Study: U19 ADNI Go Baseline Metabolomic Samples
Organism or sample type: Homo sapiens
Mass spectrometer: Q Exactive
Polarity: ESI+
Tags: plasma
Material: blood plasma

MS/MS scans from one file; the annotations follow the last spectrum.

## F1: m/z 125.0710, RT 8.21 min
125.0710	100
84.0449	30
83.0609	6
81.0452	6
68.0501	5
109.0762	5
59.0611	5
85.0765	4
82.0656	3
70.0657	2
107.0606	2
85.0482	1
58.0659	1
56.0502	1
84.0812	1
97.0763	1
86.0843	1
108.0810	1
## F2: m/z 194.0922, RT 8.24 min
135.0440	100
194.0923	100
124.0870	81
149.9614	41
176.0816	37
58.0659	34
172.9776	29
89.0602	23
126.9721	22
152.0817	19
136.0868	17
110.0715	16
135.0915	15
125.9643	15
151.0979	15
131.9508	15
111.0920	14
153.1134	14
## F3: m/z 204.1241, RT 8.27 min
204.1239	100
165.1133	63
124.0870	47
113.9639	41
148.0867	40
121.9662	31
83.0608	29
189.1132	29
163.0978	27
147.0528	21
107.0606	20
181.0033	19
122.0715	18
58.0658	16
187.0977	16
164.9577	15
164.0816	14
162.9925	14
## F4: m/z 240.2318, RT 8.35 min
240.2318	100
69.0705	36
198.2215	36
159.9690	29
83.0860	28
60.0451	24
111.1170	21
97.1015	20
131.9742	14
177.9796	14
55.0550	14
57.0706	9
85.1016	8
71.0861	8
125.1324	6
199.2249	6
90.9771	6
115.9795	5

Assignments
F1 (125.0710): Ion formula C6H9N2O+; adduct and structure open.
Peak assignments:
- 56.0502: C3H6N+
- 58.0659: C3H8N+
- 59.0611: C2H7N2+
- 68.0501: C4H6N+
- 70.0657: C4H8N+
- 81.0452: C4H5N2+
- 82.0656: C5H8N+
- 83.0609: C4H7N2+
- 84.0449: C4H6NO+
- 107.0606: C6H7N2+
- 125.0710: precursor
F2 (194.0922): Ion formula C9H12N3O2+; adduct and structure open.
Peak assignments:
- 58.0659: C3H8N+
- 110.0715: C5H8N3+
- 111.0920: C6H11N2+
- 124.0870: C6H10N3+
- 135.0440: C8H7O2+
- 135.0915: C8H11N2+
- 136.0868: C7H10N3+
- 152.0817: C7H10N3O+
- 176.0816: C9H10N3O+
- 194.0923: precursor
F3 (204.1241): Ion formula C10H14N5+; adduct and structure open. Another ion of the same compound would help confirm this.
Peak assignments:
- 58.0658: C3H8N+
- 83.0608: C4H7N2+
- 107.0606: C6H7N2+
- 122.0715: C6H8N3+
- 124.0870: C6H10N3+
- 148.0867: C8H10N3+
- 163.0978: C8H11N4+
- 165.1133: C8H13N4+
- 187.0977: C10H11N4+
- 204.1239: precursor
F4 (240.2318): Ion formula C15H30NO+; adduct and structure open.
Peak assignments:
- 55.0550: C4H7+
- 57.0706: C4H9+
- 60.0451: C2H6NO+
- 69.0705: C5H9+
- 71.0861: C5H11+
- 83.0860: C6H11+
- 85.1016: C6H13+
- 97.1015: C7H13+
- 111.1170: C8H15+
- 125.1324: C9H17+
- 198.2215: C13H28N+
- 240.2318: precursor
